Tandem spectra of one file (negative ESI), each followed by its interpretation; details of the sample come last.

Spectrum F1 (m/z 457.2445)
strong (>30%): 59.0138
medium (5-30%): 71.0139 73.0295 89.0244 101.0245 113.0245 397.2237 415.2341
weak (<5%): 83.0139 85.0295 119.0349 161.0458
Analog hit: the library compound | CC1=CC2C(CC1OC1OC(CO)C(O)C(O)C1O)C(C)CC(=O)C2C(C)C | [M+HCOO]- | delta +14.0157 | +CH2. So [M+HCOO]- of C22H36O7. Reads as one more CH2 (methylated form or homolog). The scaffold is a hypothesis. Energy setting: 27.5.
Assigned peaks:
- 59.0138: C2H3O2-
- 71.0139: C3H3O2-
- 73.0295: C3H5O2-
- 85.0295: C4H5O2-
- 89.0244: C3H5O3-
- 101.0245: C4H5O3-
- 113.0245: C5H5O3-
- 161.0458: C6H9O5-
- 397.2237: C21H33O7- (loss of C2H4O2)

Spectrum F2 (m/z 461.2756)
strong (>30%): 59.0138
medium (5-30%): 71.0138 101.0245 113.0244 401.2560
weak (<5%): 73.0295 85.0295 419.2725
Best ion formula, uncertain: C23H41O9-. (p = 0.83). Energy setting: 27.5.
Assigned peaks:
- 59.0138: C2H3O2-
- 71.0138: C3H3O2-
- 85.0295: C4H5O2-
- 101.0245: C4H5O3-
- 113.0244: C5H5O3-
- 401.2560: C21H37O7- (loss of C2H4O2)

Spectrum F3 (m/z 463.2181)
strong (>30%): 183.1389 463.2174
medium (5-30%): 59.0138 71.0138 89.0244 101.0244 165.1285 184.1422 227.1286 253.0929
Ion C21H35O11-, likely [M-H]- of C21H36O11; structure open. (p = 0.97). Energy setting: 27.5.
Assigned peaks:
- 59.0138: C2H3O2-
- 71.0138: C3H3O2-
- 89.0244: C3H5O3-
- 101.0244: C4H5O3-
- 165.1285: C11H17O-
- 183.1389: C11H19O2-
- 227.1286: C12H19O4-
- 253.0929: C9H17O8-
- 463.2174: precursor

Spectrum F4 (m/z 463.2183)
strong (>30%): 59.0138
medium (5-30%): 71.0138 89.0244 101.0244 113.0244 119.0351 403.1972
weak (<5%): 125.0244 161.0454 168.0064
Ion formula C21H35O11-; adduct and structure open. Class: Prenol lipids. (p = 0.99). Energy setting: 27.5.
Assigned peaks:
- 59.0138: C2H3O2-
- 71.0138: C3H3O2-
- 89.0244: C3H5O3-
- 101.0244: C4H5O3-
- 113.0244: C5H5O3-
- 119.0351: C4H7O4-
- 403.1972: C19H31O9- (loss of C2H4O2)

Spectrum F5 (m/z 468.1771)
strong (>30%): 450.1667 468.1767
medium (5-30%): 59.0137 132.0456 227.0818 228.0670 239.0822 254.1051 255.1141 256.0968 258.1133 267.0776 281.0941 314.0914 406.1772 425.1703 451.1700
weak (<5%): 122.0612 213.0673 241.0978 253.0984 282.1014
Ion C24H26N3O7-, likely [M-H]- of C24H27N3O7; structure open. (p = 0.95). Energy setting: 27.5.
Assigned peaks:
- 59.0137: C2H3O2-
- 122.0612: C7H8NO-
- 132.0456: C8H6NO-
- 213.0673: C12H9N2O2-
- 228.0670: C13H10NO3-
- 239.0822: C14H11N2O2-
- 241.0978: C14H13N2O2-
- 253.0984: C15H13N2O2-
- 255.1141: C15H15N2O2-
- 258.1133: C15H16NO3-
- 267.0776: C15H11N2O3-
- 281.0941: C16H13N2O3-
- 406.1772: C23H24N3O4- (loss of CH2O3)
- 450.1667: C24H24N3O6- (loss of H2O)
- 468.1767: precursor

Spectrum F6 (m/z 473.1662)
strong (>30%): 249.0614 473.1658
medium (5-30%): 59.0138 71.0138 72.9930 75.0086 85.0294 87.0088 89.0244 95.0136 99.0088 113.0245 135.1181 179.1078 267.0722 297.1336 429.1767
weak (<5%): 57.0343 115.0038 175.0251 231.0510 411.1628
Ion C21H29O12-, likely [M-H]- of C21H30O12; structure open. (p = 1.00). Energy setting: 27.5.
Assigned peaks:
- 57.0343: C3H5O-
- 59.0138: C2H3O2-
- 71.0138: C3H3O2-
- 72.9930: C2HO3-
- 75.0086: C2H3O3-
- 85.0294: C4H5O2-
- 87.0088: C3H3O3-
- 89.0244: C3H5O3-
- 95.0136: C5H3O2-
- 99.0088: C4H3O3-
- 113.0245: C5H5O3-
- 115.0038: C4H3O4-
- 135.1181: C10H15-
- 175.0251: C6H7O6-
- 179.1078: C11H15O2-
- 231.0510: C9H11O7-
- 249.0614: C9H13O8-
- 267.0722: C9H15O9-
- 429.1767: C20H29O10- (loss of CO2)
- 473.1658: precursor

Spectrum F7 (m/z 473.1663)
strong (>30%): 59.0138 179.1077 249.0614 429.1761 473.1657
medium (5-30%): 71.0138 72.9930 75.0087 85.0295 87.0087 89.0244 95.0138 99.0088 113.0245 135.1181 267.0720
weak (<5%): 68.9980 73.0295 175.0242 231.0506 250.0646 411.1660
Ion C21H29O12-, likely [M-H]- of C21H30O12; structure open. (p = 1.00). Energy setting: 27.5.
Assigned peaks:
- 59.0138: C2H3O2-
- 68.9980: C3HO2-
- 71.0138: C3H3O2-
- 72.9930: C2HO3-
- 73.0295: C3H5O2-
- 75.0087: C2H3O3-
- 85.0295: C4H5O2-
- 87.0087: C3H3O3-
- 89.0244: C3H5O3-
- 95.0138: C5H3O2-
- 99.0088: C4H3O3-
- 113.0245: C5H5O3-
- 135.1181: C10H15-
- 175.0242: C6H7O6-
- 179.1077: C11H15O2-
- 231.0506: C9H11O7-
- 249.0614: C9H13O8-
- 267.0720: C9H15O9-
- 411.1660: C20H27O9- (loss of CH2O3)
- 429.1761: C20H29O10- (loss of CO2)
- 473.1657: precursor

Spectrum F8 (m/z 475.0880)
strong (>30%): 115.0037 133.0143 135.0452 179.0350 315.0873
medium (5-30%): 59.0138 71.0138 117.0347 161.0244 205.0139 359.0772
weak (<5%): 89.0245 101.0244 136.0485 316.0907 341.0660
Ion C22H19O12-, likely [M-H]- of C22H20O12; structure open. (p = 1.00). Energy setting: 27.5.
Assigned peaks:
- 59.0138: C2H3O2-
- 71.0138: C3H3O2-
- 115.0037: C4H3O4-
- 117.0347: C8H5O-
- 133.0143: C4H5O5-
- 135.0452: C8H7O2-
- 161.0244: C9H5O3-
- 179.0350: C9H7O4-
- 315.0873: C17H15O6-
- 359.0772: C18H15O8-

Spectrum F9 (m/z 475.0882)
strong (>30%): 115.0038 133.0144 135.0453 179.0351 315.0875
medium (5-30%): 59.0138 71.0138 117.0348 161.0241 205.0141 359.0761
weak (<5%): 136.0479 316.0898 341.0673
Ion C22H19O12-, likely [M-H]- of C22H20O12; structure open. (p = 1.00). Energy setting: 27.5.
Assigned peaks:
- 59.0138: C2H3O2-
- 71.0138: C3H3O2-
- 115.0038: C4H3O4-
- 117.0348: C8H5O-
- 133.0144: C4H5O5-
- 135.0453: C8H7O2-
- 161.0241: C9H5O3-
- 179.0351: C9H7O4-
- 315.0875: C17H15O6-

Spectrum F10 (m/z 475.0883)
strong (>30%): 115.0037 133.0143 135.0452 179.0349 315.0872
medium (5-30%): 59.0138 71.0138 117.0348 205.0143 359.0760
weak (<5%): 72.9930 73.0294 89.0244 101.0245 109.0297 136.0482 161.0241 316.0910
Ion C22H19O12-, likely [M-H]- of C22H20O12; structure open. (p = 1.00). Energy setting: 27.5.
Assigned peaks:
- 59.0138: C2H3O2-
- 71.0138: C3H3O2-
- 73.0294: C3H5O2-
- 115.0037: C4H3O4-
- 117.0348: C8H5O-
- 133.0143: C4H5O5-
- 135.0452: C8H7O2-
- 161.0241: C9H5O3-
- 179.0349: C9H7O4-
- 315.0872: C17H15O6-

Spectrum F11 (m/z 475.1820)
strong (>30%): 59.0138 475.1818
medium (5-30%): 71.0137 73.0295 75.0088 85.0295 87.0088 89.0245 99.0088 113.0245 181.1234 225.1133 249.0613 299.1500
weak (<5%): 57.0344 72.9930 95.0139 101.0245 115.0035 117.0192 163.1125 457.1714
Ion formula C21H31O12-; adduct and structure open. (p = 1.00). Energy setting: 27.5.
Assigned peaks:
- 57.0344: C3H5O-
- 59.0138: C2H3O2-
- 71.0137: C3H3O2-
- 72.9930: C2HO3-
- 73.0295: C3H5O2-
- 75.0088: C2H3O3-
- 85.0295: C4H5O2-
- 87.0088: C3H3O3-
- 89.0245: C3H5O3-
- 95.0139: C5H3O2-
- 99.0088: C4H3O3-
- 101.0245: C4H5O3-
- 113.0245: C5H5O3-
- 115.0035: C4H3O4-
- 117.0192: C4H5O4-
- 163.1125: C11H15O-
- 181.1234: C11H17O2-
- 225.1133: C12H17O4-
- 249.0613: C9H13O8-
- 299.1500: C15H23O6-
- 457.1714: C21H29O11- (loss of H2O)
- 475.1818: precursor

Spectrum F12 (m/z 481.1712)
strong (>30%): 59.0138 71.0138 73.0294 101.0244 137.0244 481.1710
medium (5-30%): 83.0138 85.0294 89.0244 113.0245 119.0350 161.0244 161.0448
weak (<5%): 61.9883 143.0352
Ion C23H29O11-, likely [M-H]- of C23H30O11; structure open. (p = 0.85). Energy setting: 27.5.
Assigned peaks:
- 59.0138: C2H3O2-
- 71.0138: C3H3O2-
- 73.0294: C3H5O2-
- 83.0138: C4H3O2-
- 85.0294: C4H5O2-
- 89.0244: C3H5O3-
- 101.0244: C4H5O3-
- 113.0245: C5H5O3-
- 119.0350: C4H7O4-
- 137.0244: C7H5O3-
- 161.0244: C9H5O3-
- 481.1710: precursor

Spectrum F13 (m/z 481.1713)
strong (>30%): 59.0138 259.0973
Ion C23H29O11-, likely [M-H]- of C23H30O11; structure open. (p = 0.97). Energy setting: 27.5.
Assigned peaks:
- 59.0138: C2H3O2-
- 259.0973: C15H15O4-

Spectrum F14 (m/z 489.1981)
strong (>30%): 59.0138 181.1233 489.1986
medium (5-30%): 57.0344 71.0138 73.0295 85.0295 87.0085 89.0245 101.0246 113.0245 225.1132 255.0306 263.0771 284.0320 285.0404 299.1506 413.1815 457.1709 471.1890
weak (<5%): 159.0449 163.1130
Ion formula C22H33O12-; adduct and structure open. (p = 1.00). Energy setting: 27.5.
Assigned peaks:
- 57.0344: C3H5O-
- 59.0138: C2H3O2-
- 71.0138: C3H3O2-
- 73.0295: C3H5O2-
- 85.0295: C4H5O2-
- 87.0085: C3H3O3-
- 89.0245: C3H5O3-
- 101.0246: C4H5O3-
- 113.0245: C5H5O3-
- 159.0449: C10H7O2-
- 163.1130: C11H15O-
- 181.1233: C11H17O2-
- 225.1132: C12H17O4-
- 263.0771: C10H15O8-
- 299.1506: C15H23O6-
- 413.1815: C20H29O9- (loss of C2H4O3)
- 457.1709: C21H29O11- (loss of CH4O)
- 471.1890: C22H31O11- (loss of H2O)
- 489.1986: precursor

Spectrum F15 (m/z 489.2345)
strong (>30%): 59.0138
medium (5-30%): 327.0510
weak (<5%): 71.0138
Ion formula C23H37O11-; adduct and structure open. (p = 0.94). Energy setting: 27.5.
Assigned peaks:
- 59.0138: C2H3O2-

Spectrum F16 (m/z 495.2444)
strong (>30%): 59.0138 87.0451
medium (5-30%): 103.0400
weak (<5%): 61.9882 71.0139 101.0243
Ion formula C22H39O12-; adduct and structure open. (p = 1.00). Energy setting: 27.5.
Assigned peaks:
- 59.0138: C2H3O2-
- 71.0139: C3H3O2-
- 87.0451: C4H7O2-
- 103.0400: C4H7O3-

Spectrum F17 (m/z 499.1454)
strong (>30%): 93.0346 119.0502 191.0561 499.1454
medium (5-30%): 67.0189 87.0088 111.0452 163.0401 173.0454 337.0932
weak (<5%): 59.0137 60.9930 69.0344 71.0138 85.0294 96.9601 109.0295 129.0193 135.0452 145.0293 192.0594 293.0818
Ion C22H27O13-, likely [M-H]- of C22H28O13; structure open. (p = 1.00). Energy setting: 27.5.
Assigned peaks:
- 60.9930: CHO3-
- 67.0189: C4H3O-
- 71.0138: C3H3O2-
- 85.0294: C4H5O2-
- 87.0088: C3H3O3-
- 93.0346: C6H5O-
- 111.0452: C6H7O2-
- 119.0502: C8H7O-
- 145.0293: C9H5O2-
- 163.0401: C9H7O3-
- 173.0454: C7H9O5-
- 191.0561: C7H11O6-
- 337.0932: C16H17O8-
- 499.1454: precursor

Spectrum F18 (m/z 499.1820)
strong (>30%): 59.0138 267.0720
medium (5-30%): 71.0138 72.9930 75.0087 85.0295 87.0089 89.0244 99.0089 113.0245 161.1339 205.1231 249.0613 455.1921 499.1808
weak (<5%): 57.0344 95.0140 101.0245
Ion C23H31O12-, likely [M-H]- of C23H32O12; structure open. (p = 0.99). Energy setting: 27.5.
Assigned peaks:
- 59.0138: C2H3O2-
- 71.0138: C3H3O2-
- 72.9930: C2HO3-
- 75.0087: C2H3O3-
- 85.0295: C4H5O2-
- 87.0089: C3H3O3-
- 89.0244: C3H5O3-
- 95.0140: C5H3O2-
- 99.0089: C4H3O3-
- 101.0245: C4H5O3-
- 113.0245: C5H5O3-
- 161.1339: C12H17-
- 205.1231: C13H17O2-
- 249.0613: C9H13O8-
- 267.0720: C9H15O9-
- 455.1921: C22H31O10- (loss of CO2)
- 499.1808: precursor

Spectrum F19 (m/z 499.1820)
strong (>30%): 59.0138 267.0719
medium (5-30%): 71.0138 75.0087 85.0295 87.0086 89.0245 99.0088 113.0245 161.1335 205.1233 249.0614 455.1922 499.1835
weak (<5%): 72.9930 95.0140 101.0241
Ion formula C23H31O12-; adduct and structure open. (p = 0.99). Energy setting: 27.5.
Assigned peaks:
- 59.0138: C2H3O2-
- 71.0138: C3H3O2-
- 75.0087: C2H3O3-
- 85.0295: C4H5O2-
- 87.0086: C3H3O3-
- 89.0245: C3H5O3-
- 99.0088: C4H3O3-
- 113.0245: C5H5O3-
- 161.1335: C12H17-
- 205.1233: C13H17O2-
- 249.0614: C9H13O8-
- 267.0719: C9H15O9-
- 455.1922: C22H31O10- (loss of CO2)
- 499.1835: precursor

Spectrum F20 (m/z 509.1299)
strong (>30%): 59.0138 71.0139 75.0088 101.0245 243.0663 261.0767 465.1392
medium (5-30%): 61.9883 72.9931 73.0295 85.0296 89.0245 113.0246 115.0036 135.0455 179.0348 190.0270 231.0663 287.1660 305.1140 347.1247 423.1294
Ion C23H25O13-, likely [M-H]- of C23H26O13; structure open. (p = 1.00). Energy setting: 27.5.
Assigned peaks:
- 59.0138: C2H3O2-
- 71.0139: C3H3O2-
- 72.9931: C2HO3-
- 73.0295: C3H5O2-
- 75.0088: C2H3O3-
- 85.0296: C4H5O2-
- 89.0245: C3H5O3-
- 101.0245: C4H5O3-
- 113.0246: C5H5O3-
- 115.0036: C4H3O4-
- 135.0455: C8H7O2-
- 179.0348: C9H7O4-
- 231.0663: C13H11O4-
- 243.0663: C14H11O4-
- 261.0767: C14H13O5-
- 423.1294: C20H23O10- (loss of C3H2O3)

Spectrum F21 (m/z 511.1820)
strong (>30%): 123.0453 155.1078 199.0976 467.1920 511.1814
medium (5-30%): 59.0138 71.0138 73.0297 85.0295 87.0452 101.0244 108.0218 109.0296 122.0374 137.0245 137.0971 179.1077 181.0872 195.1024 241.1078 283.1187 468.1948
Ion C24H31O12-, likely [M-H]- of C24H32O12; structure open. (p = 0.99). Energy setting: 27.5.
Assigned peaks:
- 59.0138: C2H3O2-
- 71.0138: C3H3O2-
- 73.0297: C3H5O2-
- 85.0295: C4H5O2-
- 87.0452: C4H7O2-
- 101.0244: C4H5O3-
- 108.0218: C6H4O2-•
- 109.0296: C6H5O2-
- 122.0374: C7H6O2-•
- 123.0453: C7H7O2-
- 137.0245: C7H5O3-
- 137.0971: C9H13O-
- 155.1078: C9H15O2-
- 179.1077: C11H15O2-
- 181.0872: C10H13O3-
- 195.1024: C11H15O3-
- 199.0976: C10H15O4-
- 241.1078: C12H17O5-
- 283.1187: C14H19O6-
- 467.1920: C23H31O10- (loss of CO2)
- 511.1814: precursor

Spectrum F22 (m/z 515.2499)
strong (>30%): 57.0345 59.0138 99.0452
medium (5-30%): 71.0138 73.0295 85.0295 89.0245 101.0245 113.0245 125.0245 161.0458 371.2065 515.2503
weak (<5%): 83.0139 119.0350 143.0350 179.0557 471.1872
Ion C25H39O11-, likely [M-H]- of C25H40O11; structure open. Class: Saccharolipids. (p = 0.99). Energy setting: 27.5.
Assigned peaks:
- 57.0345: C3H5O-
- 59.0138: C2H3O2-
- 71.0138: C3H3O2-
- 73.0295: C3H5O2-
- 85.0295: C4H5O2-
- 89.0245: C3H5O3-
- 99.0452: C5H7O2-
- 101.0245: C4H5O3-
- 113.0245: C5H5O3-
- 125.0245: C6H5O3-
- 161.0458: C6H9O5-
- 515.2503: precursor

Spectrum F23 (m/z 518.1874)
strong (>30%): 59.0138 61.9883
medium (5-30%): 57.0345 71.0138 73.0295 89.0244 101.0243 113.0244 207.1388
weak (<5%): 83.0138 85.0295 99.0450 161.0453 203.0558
Best ion formula, uncertain: C22H32NO13-. (p = 0.83). Energy setting: 27.5.
Assigned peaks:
- 57.0345: C3H5O-
- 59.0138: C2H3O2-
- 71.0138: C3H3O2-
- 73.0295: C3H5O2-
- 85.0295: C4H5O2-
- 89.0244: C3H5O3-
- 101.0243: C4H5O3-
- 113.0244: C5H5O3-
- 161.0453: C6H9O5-
- 207.1388: C13H19O2-

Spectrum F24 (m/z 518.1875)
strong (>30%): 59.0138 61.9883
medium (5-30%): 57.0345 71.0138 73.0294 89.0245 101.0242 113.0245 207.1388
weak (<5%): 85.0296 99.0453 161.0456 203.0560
Best ion formula, uncertain: C22H32NO13-. (p = 0.83). Energy setting: 27.5.
Assigned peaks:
- 57.0345: C3H5O-
- 59.0138: C2H3O2-
- 71.0138: C3H3O2-
- 73.0294: C3H5O2-
- 85.0296: C4H5O2-
- 89.0245: C3H5O3-
- 101.0242: C4H5O3-
- 113.0245: C5H5O3-
- 203.0560: C8H11O6-
- 207.1388: C13H19O2-

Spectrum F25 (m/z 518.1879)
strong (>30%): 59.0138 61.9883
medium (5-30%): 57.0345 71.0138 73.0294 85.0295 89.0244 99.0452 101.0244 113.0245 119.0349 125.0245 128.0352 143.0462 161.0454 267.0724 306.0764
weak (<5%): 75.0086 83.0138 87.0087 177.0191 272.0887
Best ion formula, uncertain: C22H32NO13-. (p = 0.83). Energy setting: 27.5.
Assigned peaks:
- 57.0345: C3H5O-
- 59.0138: C2H3O2-
- 71.0138: C3H3O2-
- 73.0294: C3H5O2-
- 75.0086: C2H3O3-
- 83.0138: C4H3O2-
- 85.0295: C4H5O2-
- 87.0087: C3H3O3-
- 89.0244: C3H5O3-
- 99.0452: C5H7O2-
- 101.0244: C4H5O3-
- 113.0245: C5H5O3-
- 119.0349: C4H7O4-
- 125.0245: C6H5O3-
- 128.0352: C5H6NO3-
- 161.0454: C6H9O5-
- 177.0191: C9H5O4-
- 267.0724: C9H15O9-

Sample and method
Study organism: Ficus carica
Instrument: Q Exactive
Title: Reference metabolome of Ficus carica, several tissues, redundant spectra removed
